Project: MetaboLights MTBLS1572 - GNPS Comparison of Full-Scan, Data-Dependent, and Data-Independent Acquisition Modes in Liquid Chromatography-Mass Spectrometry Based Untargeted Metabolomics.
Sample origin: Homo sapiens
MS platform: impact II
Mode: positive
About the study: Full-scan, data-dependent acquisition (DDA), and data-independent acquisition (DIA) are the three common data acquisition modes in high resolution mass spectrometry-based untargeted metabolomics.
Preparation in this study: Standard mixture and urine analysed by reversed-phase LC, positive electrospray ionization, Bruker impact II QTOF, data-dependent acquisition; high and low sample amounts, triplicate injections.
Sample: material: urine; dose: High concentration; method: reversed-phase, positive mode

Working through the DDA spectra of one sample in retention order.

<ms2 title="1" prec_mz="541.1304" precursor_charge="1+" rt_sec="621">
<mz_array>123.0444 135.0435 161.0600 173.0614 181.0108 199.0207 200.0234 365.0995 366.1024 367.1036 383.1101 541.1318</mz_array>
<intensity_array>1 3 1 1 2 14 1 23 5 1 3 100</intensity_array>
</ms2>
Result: Ion C25H26NaO12+, likely [M+Na]+ of C25H26O12; structure open.
Possible structures for C25H26O12 [M+Na]+ (probability): O=C(O)C1OC(Oc2ccc(C3OCC4C(c5ccc6c(c5)OCO6)OCC34)cc2O)C(O)C(O)C1O (17%); O=C(O)C1OC(Oc2cc(C3OCC4C(c5ccc6c(c5)OCO6)OCC34)ccc2O)C(O)C(O)C1O (10%); other (73%)

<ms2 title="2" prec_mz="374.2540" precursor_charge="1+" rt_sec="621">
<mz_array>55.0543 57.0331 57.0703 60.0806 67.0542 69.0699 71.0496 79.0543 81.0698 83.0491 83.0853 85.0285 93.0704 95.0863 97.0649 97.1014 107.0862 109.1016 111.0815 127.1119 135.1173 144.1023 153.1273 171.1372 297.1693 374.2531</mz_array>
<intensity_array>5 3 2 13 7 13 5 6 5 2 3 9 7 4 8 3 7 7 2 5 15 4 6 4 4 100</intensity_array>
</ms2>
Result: Fragments are those of a acylcarnitine. Mass fits CAR 12:1;O2, C19H35NO6, as [M+H]+. Only the carbons, unsaturation and extra oxygens of the chain are known.

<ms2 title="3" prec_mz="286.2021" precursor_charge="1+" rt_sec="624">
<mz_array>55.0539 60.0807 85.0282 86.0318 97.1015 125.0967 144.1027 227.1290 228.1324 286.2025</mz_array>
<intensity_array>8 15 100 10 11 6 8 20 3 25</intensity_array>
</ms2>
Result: Composition C15H28NO4+; not identified further. Class: Fatty Acyls.

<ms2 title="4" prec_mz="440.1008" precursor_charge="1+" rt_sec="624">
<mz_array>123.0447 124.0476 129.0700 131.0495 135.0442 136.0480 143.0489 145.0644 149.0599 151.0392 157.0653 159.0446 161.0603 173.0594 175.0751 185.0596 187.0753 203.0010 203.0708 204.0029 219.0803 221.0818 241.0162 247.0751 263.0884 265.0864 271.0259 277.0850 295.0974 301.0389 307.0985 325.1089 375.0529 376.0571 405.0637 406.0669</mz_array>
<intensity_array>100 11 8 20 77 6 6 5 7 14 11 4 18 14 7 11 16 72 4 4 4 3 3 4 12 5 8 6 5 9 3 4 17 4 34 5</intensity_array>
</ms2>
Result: Ion C19H22NO9S+, likely [M+NH4]+ of C19H18O9S; structure open. Class: Furanoid lignans.
Possible structures for C19H18O9S [M+NH4]+ (probability): O=S(=O)(O)Oc1ccc(C2OCC3C(c4ccc5c(c4)OCO5)OCC23)cc1O (in silico) (6%); O=S(=O)(O)Oc1cc(C2OCC3C(c4ccc5c(c4)OCO5)OCC23)ccc1O (in silico) (5%); other (89%)

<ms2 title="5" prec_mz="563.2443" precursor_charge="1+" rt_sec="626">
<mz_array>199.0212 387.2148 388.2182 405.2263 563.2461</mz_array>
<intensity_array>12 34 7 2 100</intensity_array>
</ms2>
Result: Ion C27H40NaO11+, likely [M+Na]+ of C27H40O11; structure open.
Possible structures for C27H40O11 [M+Na]+ (probability): Tetrahydroaldosterone-3-glucuronide, CC12CCC(OC3OC(C(=O)O)C(O)C(O)C3O)CC1CCC1C2C2CC3(C(O)O2)C(C(=O)CO)CCC13 (17%); CC12CCC(O)CC1CCC1C2C(=O)CC2(C)C1CCC2(O)C(=O)COC1OC(C(=O)O)C(O)C(O)C1O (12%); other (71%)

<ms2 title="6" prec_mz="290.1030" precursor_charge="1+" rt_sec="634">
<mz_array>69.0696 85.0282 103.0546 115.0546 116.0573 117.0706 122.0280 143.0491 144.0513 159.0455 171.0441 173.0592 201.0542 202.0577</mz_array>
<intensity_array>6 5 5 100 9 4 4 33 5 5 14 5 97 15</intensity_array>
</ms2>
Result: Composition C15H16NO5+; not identified further. Class: Carboxylic acids and derivatives.

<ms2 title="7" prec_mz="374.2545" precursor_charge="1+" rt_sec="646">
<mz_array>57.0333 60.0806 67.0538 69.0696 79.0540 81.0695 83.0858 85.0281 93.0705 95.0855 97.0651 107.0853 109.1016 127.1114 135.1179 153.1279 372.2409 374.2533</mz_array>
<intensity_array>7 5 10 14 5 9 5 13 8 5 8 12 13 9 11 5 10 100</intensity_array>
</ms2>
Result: CAR 12:1;O2, C19H35NO6, [M+H]+; acylcarnitine by its class-specific fragments.

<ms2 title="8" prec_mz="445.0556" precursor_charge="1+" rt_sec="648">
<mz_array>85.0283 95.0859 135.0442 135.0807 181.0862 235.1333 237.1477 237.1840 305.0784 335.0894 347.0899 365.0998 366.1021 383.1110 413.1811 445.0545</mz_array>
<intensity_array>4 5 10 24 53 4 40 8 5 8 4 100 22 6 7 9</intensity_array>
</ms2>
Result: Ion C19H18NaO9S+, likely [M+Na]+ of C19H18O9S; structure open. Another ion of the same compound would help confirm this.

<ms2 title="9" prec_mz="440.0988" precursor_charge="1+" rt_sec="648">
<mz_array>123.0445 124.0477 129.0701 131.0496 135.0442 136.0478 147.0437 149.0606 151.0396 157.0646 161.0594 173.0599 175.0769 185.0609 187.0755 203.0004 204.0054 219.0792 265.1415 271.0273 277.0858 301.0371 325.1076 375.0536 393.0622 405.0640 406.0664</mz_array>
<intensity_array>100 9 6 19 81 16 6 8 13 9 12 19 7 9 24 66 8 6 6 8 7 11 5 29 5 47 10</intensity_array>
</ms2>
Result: Ion C19H22NO9S+, likely [M+NH4]+ of C19H18O9S; structure open. Class: Furanoid lignans.
Possible structures for C19H18O9S [M+NH4]+ (probability): O=S(=O)(O)Oc1ccc(C2OCC3C(c4ccc5c(c4)OCO5)OCC23)cc1O (in silico) (6%); O=S(=O)(O)Oc1cc(C2OCC3C(c4ccc5c(c4)OCO5)OCC23)ccc1O (in silico) (5%); other (89%)

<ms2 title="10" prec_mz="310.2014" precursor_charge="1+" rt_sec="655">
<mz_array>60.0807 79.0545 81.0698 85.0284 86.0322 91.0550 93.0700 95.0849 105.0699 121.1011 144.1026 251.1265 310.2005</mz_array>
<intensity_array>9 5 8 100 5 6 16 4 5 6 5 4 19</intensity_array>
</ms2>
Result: [M+H]+ of CAR 10:3, C17H27NO4 (rule-based lipid annotation).

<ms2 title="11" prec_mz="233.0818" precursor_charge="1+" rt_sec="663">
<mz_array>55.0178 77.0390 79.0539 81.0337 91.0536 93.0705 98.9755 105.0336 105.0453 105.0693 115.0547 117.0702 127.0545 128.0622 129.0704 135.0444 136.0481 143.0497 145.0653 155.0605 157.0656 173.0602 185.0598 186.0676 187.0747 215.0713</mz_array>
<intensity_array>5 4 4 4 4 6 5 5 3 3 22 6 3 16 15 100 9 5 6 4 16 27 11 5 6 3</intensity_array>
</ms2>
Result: Ion C13H13O4+, likely [M+H]+ of C13H12O4; structure open. Class: Benzodioxoles.
Possible structures (probability): Samin, OC1OCC2C(c3ccc4c(c3)OCO4)OCC12 as [M+H-H2O]+ (8%); O=C1CC(C=Cc2ccc3c(c2)OCO3)CO1 as [M+H]+ (in silico) (4%); 5-(1,3-benzodioxol-5-yl)-3-methylpenta-2,4-dienoic acid, CC(C=Cc1ccc2c(c1)OCO2)=CC(=O)O as [M+H]+ (4%); other (84%)

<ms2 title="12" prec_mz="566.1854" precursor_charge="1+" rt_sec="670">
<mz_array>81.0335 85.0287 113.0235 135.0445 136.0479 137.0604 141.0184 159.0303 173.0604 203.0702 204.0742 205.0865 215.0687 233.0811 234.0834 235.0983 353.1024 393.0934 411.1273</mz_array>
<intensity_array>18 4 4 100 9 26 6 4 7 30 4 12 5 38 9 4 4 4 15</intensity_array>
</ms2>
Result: Ion C26H32NO13+, likely [M+NH4]+ of C26H28O13; structure open.

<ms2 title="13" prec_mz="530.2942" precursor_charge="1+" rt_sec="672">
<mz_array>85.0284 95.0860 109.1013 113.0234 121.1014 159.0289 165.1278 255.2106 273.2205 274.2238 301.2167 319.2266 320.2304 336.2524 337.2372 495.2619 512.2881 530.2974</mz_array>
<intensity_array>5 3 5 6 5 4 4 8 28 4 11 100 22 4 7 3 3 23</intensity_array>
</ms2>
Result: Ion C26H44NO10+, likely [M+NH4]+ of C26H40O10; structure open.

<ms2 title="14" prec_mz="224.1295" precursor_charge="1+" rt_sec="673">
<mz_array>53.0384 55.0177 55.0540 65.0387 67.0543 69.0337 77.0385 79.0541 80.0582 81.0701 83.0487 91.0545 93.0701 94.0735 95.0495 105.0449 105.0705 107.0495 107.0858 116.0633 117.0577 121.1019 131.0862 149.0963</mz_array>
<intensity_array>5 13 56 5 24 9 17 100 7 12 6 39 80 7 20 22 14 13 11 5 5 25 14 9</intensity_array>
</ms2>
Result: Composition C12H18NO3+; not identified further. Class: Carboxylic acids and derivatives.

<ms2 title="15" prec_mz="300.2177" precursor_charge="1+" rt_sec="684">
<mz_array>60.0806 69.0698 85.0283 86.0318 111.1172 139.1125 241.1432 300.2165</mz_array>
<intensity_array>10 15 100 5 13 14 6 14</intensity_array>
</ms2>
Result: Fragments are those of a acylcarnitine. Mass fits CAR 9:1, C16H29NO4, as [M+H]+.

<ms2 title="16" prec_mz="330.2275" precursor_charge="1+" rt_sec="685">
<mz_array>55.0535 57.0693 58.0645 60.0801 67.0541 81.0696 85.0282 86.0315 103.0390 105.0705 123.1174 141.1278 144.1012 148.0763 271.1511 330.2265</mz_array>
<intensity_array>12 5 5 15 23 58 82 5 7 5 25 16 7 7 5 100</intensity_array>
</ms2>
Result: Fragments are those of a acylcarnitine. Mass fits CAR 10:1;O, C17H31NO5, as [M+H]+.

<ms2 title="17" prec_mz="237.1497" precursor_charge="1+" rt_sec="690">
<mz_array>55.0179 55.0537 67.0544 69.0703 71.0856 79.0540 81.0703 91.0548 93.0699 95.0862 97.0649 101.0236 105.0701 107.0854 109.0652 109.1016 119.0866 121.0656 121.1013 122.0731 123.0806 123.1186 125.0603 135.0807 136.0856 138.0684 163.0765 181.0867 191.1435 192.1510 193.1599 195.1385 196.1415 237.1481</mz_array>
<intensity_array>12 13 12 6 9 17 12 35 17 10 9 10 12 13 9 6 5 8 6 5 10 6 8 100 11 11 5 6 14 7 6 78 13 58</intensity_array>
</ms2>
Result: Composition C14H21O3+; not identified further.
Possible structures for C14H22O4 [M+H-H2O]+ (probability): CCCCCc1oc(C(O)CC(=O)O)c(C)c1C (in silico) (13%); CCCCCc1oc(CCC(=O)O)c(CO)c1C (in silico) (3%); other (84%)

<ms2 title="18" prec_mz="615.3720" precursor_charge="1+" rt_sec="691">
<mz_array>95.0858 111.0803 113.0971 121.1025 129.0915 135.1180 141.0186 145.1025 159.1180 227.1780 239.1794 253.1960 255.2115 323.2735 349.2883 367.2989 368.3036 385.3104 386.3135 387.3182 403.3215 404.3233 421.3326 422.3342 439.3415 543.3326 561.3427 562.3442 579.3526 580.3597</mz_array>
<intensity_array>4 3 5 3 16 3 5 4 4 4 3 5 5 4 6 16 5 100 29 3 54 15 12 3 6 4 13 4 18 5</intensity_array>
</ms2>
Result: Ion C32H55O11+, likely [M+H]+ of C32H54O11; structure open.
